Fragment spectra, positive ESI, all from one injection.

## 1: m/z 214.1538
Vs (> 60 %) | 197.127 [C10H17N2O2+ (loss of NH3)] 214.153 [C10H20N3O2+ precursor]
S (25–60 %) | 113.034 [C4H5N2O2+] 127.085 [C6H11N2O+ (loss of C4H9NO)] 155.082 [C7H11N2O2+ (loss of C3H9N)]
M (5–25 %) | 84.085 85.041 [C3H5N2O+] 127.039 130.098 [C5H12N3O+ (loss of C5H8O)] 161.130 172.983
W (≤ 5 %) | 83.059 102.095 127.106 154.098 172.110 172.142 197.085
-> C10H20N3O2+; most likely C10H19N3O2 as [M+H]+. No structure assigned. Confidence 0.81. Observed at 0.1 min.

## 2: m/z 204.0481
Vs (> 60 %) | 187.022 [C8H8FO2S+ (loss of NH3)] 204.048 [C8H11FNO2S+ precursor]
S (25–60 %) | 104.062
M (5–25 %) | 78.047 103.054
W (≤ 5 %) | 77.040 167.015 169.086
-> C8H10FNO2S, seen as [M+H]+. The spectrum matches 4-(2-Aminoethyl)benzenesulfonyl fluoride, c1(CCN)ccc(S(=O)(=O)F)cc1 (MSI level 2). Class: Benzene and substituted derivatives. Observed at 0.4 min.

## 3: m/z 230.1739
Vs (> 60 %) | 195.137 [C12H19O2+ (loss of H2O + NH3)]
S (25–60 %) | 213.146 [C12H21O3+ (loss of NH3)]
M (5–25 %) | 109.102 [C8H13+] 125.099 139.075 149.132 [C11H17+ (loss of CH7NO3)] 153.089 [C9H13O2+ (loss of C3H11NO)] 167.148 177.127 [C12H17O+ (loss of 2 H2O + NH3)] 213.176
W (≤ 5 %) | 57.071 111.081 [C7H11O+] 160.068 162.087 167.114 172.073 188.148 212.141
-> C12H24NO3+; most likely C12H20O3 as [M+NH4]+. No structure assigned. Confidence 0.94. Observed at 0.7 min.

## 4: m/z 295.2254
Vs (> 60 %) | 277.217 [C18H29O2+ (loss of H2O)] 295.226 [C18H31O3+ precursor]
S (25–60 %) | 222.120
M (5–25 %) | 107.090 147.114 151.114 161.135 179.143 [C12H19O+] 185.121 253.163 259.204 [C18H27O+ (loss of 2 H2O)] 278.191
W (≤ 5 %) | 81.069 [C6H9+] 133.099 135.116 [C10H15+] 217.204 221.121 235.086
-> Ion formula C18H31O3+; adduct and structure open. Confidence 0.99. Observed at 0.8 min.

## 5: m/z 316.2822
Vs (> 60 %) | 281.247 [C18H33O2+ (loss of H2O + NH3)] 299.256 [C18H35O3+ (loss of NH3)]
M (5–25 %) | 95.087 109.102 [C8H13+] 121.103 155.144 [C10H19O+] 245.227 [C18H29+ (loss of H9NO3)] 263.231 263.242 316.283 [C18H38NO3+ precursor]
W (≤ 5 %) | 97.102 [C7H13+] 123.119 135.117 147.117 [C11H15+] 161.133 [C12H17+] 165.168 175.147 256.958
-> C18H38NO3+; most likely C18H34O3 as [M+NH4]+. No structure assigned. Class: Fatty Acyls. Confidence 0.96. Observed at 1.0 min.
Structure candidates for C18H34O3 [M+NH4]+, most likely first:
- 10-Oxooctadecanoic acid, CCCCCCCCC(=O)CCCCCCCCC(=O)O 0.19
- FA 18:1+1O, CCCCCCCCC1OC1CCCCCCCC(=O)O 0.13
- 9-Oxooctadecanoic acid, CCCCCCCCCC(=O)CCCCCCCC(=O)O 0.10
- 8-oxo-octadecanoic acid, CCCCCCCCCCC(=O)CCCCCCC(=O)O 0.03
- 12-Oxooctadecanoic acid, CCCCCCC(=O)CCCCCCCCCCC(=O)O 0.03
- none of these 0.52

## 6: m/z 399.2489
Vs (> 60 %) | 399.250 [C18H40O7P+ precursor]
S (25–60 %) | 299.161 [C12H28O6P+]
M (5–25 %) | 199.072 [C6H16O5P+] 338.968
W (≤ 5 %) | 57.074 83.087 88.112 98.982 101.098 125.001 [C2H6O4P+] 143.010 [C2H8O5P+] 243.099 [C8H20O6P+] 256.964 339.175 381.313
-> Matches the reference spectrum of Tri(butoxyethyl)phosphate. Formula C18H39O7P, ion [M+H]+, structure O(CCCC)CCOP(=O)(OCCOCCCC)OCCOCCCC. Alternative with the same formula: CCCCOC(C)OP(=O)(OC(C)OCCCC)OC(C)OCCCC. Class: Organic acids and derivatives / Organic phosphoric acids and derivatives. Observed at 1.1 min.

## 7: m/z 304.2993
Vs (> 60 %) | 304.298 [C21H38N+ precursor]
M (5–25 %) | 91.055 [C7H7+] 212.236 [C14H30N+ (loss of C7H8)]
W (≤ 5 %) | 58.068 256.260
-> Ion formula C21H38N+; adduct and structure open. Class: Benzene and substituted derivatives. Confidence 1.00. Observed at 1.2 min.

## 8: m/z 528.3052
Vs (> 60 %) | 528.309 [C27H47NO7P+ precursor]
S (25–60 %) | 387.287 [C25H39O3+]
M (5–25 %) | 423.280 510.290
W (≤ 5 %) | 88.110 131.079 356.301 387.324 427.132 484.176
-> Fragments are those of a lysophosphatidylethanolamine. Mass fits LPE 22:5, C27H46NO7P, as [M+H]+. Double-bond position and branching are not determined. Observed at 1.5 min.

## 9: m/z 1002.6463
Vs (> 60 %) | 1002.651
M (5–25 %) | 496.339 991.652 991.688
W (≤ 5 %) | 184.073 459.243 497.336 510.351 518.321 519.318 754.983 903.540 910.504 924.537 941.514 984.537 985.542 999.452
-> Unknown. Observed at 1.6 min.

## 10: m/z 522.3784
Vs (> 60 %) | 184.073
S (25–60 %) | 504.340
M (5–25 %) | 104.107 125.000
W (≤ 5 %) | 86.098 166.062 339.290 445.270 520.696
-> Unassigned. Observed at 1.7 min.

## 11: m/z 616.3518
Vs (> 60 %) | 616.355 [C29H56NNaO9P+ precursor]
M (5–25 %) | 433.293 475.338 [C27H48NaO5+] 557.283 [C26H47NaO9P+ (loss of C3H9N)]
W (≤ 5 %) | 146.979 184.073 301.046 341.302 411.309 441.235 457.202 518.330 598.379
-> Ion formula C29H56NNaO9P+; adduct and structure open. Class: Glycerophospholipids. Confidence 0.91. Observed at 1.8 min.

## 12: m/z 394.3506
Vs (> 60 %) | 377.325 [C21H45O5+ (loss of NH3)]
S (25–60 %) | 334.168 394.347
M (5–25 %) | 89.061 195.123 [C8H19O5+]
W (≤ 5 %) | 57.073 71.088 133.085 177.112 184.072 377.266
-> C21H48NO5+; most likely C21H44O5 as [M+NH4]+. No structure assigned. Class: Organooxygen compounds. Confidence 0.97. Observed at 1.8 min.
Structure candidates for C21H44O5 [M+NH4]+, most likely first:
- 2-[2-[2-(2-tridecoxyethoxy)ethoxy]ethoxy]ethanol, CCCCCCCCCCCCCOCCOCCOCCOCCO 0.46
- 2-[2-[2-[2-(11-methyldodecoxy)ethoxy]ethoxy]ethoxy]ethanol, CC(C)CCCCCCCCCCOCCOCCOCCOCCO 0.08
- none of these 0.46

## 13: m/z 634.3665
Vs (> 60 %) | 184.073 475.337 [C29H47O5+] 493.353 [C29H49O6+] 616.364 [C31H55NO9P+ (loss of H2O)]
M (5–25 %) | 185.080 [C9H13O4+] 186.075 557.279 575.291 575.330 [C29H52O9P+ (loss of C2H5NO)]
W (≤ 5 %) | 341.310 385.292 [C22H41O5+] 439.336 451.311 515.285 574.322 617.379
-> Ion formula C31H57NO10P+; adduct and structure open. Class: Glycerophospholipids. Confidence 0.95. Observed at 1.9 min.

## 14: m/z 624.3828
Vs (> 60 %) | 624.383 [C30H59NO10P+ precursor]
S (25–60 %) | 184.072 566.375 [C28H57NO8P+ (loss of C2H2O2)]
M (5–25 %) | 439.340 [C26H47O5+] 606.403
W (≤ 5 %) | 124.997 166.063 185.078 186.079 296.117 341.307 395.326 465.329 483.368 [C28H51O6+] 564.272 564.338 606.334 622.390
-> Ion formula C30H59NO10P+; adduct and structure open. Class: Glycerophospholipids. Confidence 0.92. Observed at 1.9 min.

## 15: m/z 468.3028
Vs (> 60 %) | 468.306 [C22H47NO7P+ precursor]
S (25–60 %) | 327.287 [C20H39O3+] 450.293 [C22H45NO6P+ (loss of H2O)]
M (5–25 %) | 283.176 407.252 [C20H40O6P+ (loss of C2H7NO)]
W (≤ 5 %) | 133.088 177.111 184.073 296.288 296.302 313.282 433.275 451.348 451.372
-> Ion formula C22H47NO7P+; adduct and structure open. Class: Glycerophospholipids. Confidence 1.00. Observed at 1.9 min.

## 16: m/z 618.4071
Vs (> 60 %) | 618.406 [C32H61NO8P+ precursor]
S (25–60 %) | 184.073
M (5–25 %) | 477.355 [C29H49O5+]
W (≤ 5 %) | 125.000 165.091 313.272 [C19H37O3+] 367.282 559.306 600.361 616.438
-> [M+H]+ of PC 24:2, C32H60NO8P (rule-based lipid annotation). Observed at 2.1 min.

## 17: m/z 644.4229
Vs (> 60 %) | 644.415
M (5–25 %) | 184.073 503.371 [C31H51O5+] 585.313
W (≤ 5 %) | 125.001 341.307 [C21H41O3+] 459.277 461.324 [C28H45O5+] 485.324 [C23H50O8P+] 583.286 584.311 626.326 626.369 627.377
-> [M+H]+ of PC 26:3, C34H62NO8P (rule-based lipid annotation). Observed at 2.1 min.

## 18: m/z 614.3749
Vs (> 60 %) | 614.381 [C30H58NNaO8P+ precursor]
S (25–60 %) | 555.306 [C27H49NaO8P+ (loss of C3H9N)]
M (5–25 %) | 431.315
W (≤ 5 %) | 146.981 573.410 596.378
-> C30H58NNaO8P+; most likely C30H58NO8P as [M+Na]+. No structure assigned. Class: Glycerophospholipids. Confidence 0.97. Observed at 2.2 min.

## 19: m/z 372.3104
Vs (> 60 %) | 263.237 [C18H31O+] 337.273 [C21H37O3+ (loss of H2O + NH3)]
S (25–60 %) | 245.226 [C18H29+] 355.283 [C21H39O4+ (loss of NH3)] 372.314 [C21H42NO4+ precursor]
M (5–25 %) | 67.057 81.071 95.087 [C7H11+] 109.100 [C8H13+] 121.101 [C9H13+] 123.119 149.135 175.148 [C13H19+] 179.178 [C13H23+] 283.265 [C18H35O2+ (loss of C3H7NO2)] 337.311 355.110 355.320
-> [M+NH4]+ of MG 18:2, C21H38O4. Confidence 0.94. Observed at 2.3 min.

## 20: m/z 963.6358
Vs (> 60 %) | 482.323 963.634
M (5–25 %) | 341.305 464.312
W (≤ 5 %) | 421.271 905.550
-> Ion formula C46H97N2O14P2+; adduct and structure open. Class: Glycerophospholipids. Confidence 0.95. Observed at 2.5 min.

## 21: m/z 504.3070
Vs (> 60 %) | 461.261 [C21H43NaO7P+ (loss of C2H5N)] 504.303 [C23H48NNaO7P+ precursor]
M (5–25 %) | 341.305 [C21H41O3+] 443.253 [C21H41NaO6P+ (loss of C2H7NO)]
W (≤ 5 %) | 195.001 445.264 [C21H43NaO6P+ (loss of C2H5NO)]
-> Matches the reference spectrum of LPE 18:0: C23H48NO7P, ion [M+Na]+. Belongs to lysophosphatidylethanolamine. Observed at 2.5 min.

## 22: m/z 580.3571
Vs (> 60 %) | 439.341 [C26H47O5+] 580.358 [C28H55NO9P+ precursor]
M (5–25 %) | 459.218 520.269 562.347 [C28H53NO8P+ (loss of H2O)]
W (≤ 5 %) | 184.073 395.314
-> Ion formula C28H55NO9P+; adduct and structure open. Class: Glycerophospholipids. Confidence 0.99. Observed at 2.6 min.

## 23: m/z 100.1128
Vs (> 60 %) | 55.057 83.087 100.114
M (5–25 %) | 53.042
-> No annotation. Observed at 2.7 min.

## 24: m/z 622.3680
Vs (> 60 %) | 481.350 [C28H49O6+]
M (5–25 %) | 184.072
W (≤ 5 %) | 341.301
-> Ion formula C30H57NO10P+; adduct and structure open. Class: Glycerophospholipids. Confidence 0.99. Observed at 2.8 min.

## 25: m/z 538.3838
Vs (> 60 %) | 538.385 [C27H57NO7P+ precursor]
M (5–25 %) | 184.074 520.375 [C27H55NO6P+ (loss of H2O)]
W (≤ 5 %) | 86.097 104.108 [C5H14NO+] 125.001 [C2H6O4P+] 355.320 [C22H43O3+]
-> LPC 19:0, C27H56NO7P, [M+H]+; lysophosphatidylcholine by its class-specific fragments. Observed at 2.8 min.

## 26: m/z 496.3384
Vs (> 60 %) | 496.336 [C24H51NO7P+ precursor]
S (25–60 %) | 355.321 [C22H43O3+]
M (5–25 %) | 184.072 324.328 [C21H42NO+] 478.318 478.336
W (≤ 5 %) | 62.063 86.100 104.107 [C5H14NO+] 283.172 285.265 435.279 479.382 494.744
-> Ion formula C24H51NO7P+; adduct and structure open. Class: Glycerophospholipids. Confidence 1.00. Observed at 2.8 min.

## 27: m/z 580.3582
Vs (> 60 %) | 439.339 [C26H47O5+] 580.357 [C28H55NO9P+ precursor]
M (5–25 %) | 184.074 562.345 [C28H53NO8P+ (loss of H2O)]
W (≤ 5 %) | 341.307 395.309 437.937
-> Ion formula C28H55NO9P+; adduct and structure open. Class: Glycerophospholipids. Confidence 0.99. Observed at 3.0 min.

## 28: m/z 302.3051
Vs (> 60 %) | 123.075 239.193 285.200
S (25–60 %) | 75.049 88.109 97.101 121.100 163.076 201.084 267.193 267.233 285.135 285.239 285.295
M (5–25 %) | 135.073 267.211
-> Unassigned. Observed at 3.1 min.

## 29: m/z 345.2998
Vs (> 60 %) | 327.288 [C20H39O3+ (loss of H2O)]
S (25–60 %) | 345.300 [C20H41O4+ precursor]
M (5–25 %) | 57.073 71.087 95.087 253.251 [C17H33O+ (loss of C3H8O3)] 271.261 [C17H35O2+ (loss of C3H6O2)]
W (≤ 5 %) | 81.072 85.102 97.103 109.102 123.116 328.083
-> Ion formula C20H41O4+; adduct and structure open. Class: Glycerolipids. Confidence 1.00. Observed at 3.1 min.

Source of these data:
Organism or sample type: Mus musculus
Run details: material: kidney; enos background: +/+; health: control; genotype: db/m
Study: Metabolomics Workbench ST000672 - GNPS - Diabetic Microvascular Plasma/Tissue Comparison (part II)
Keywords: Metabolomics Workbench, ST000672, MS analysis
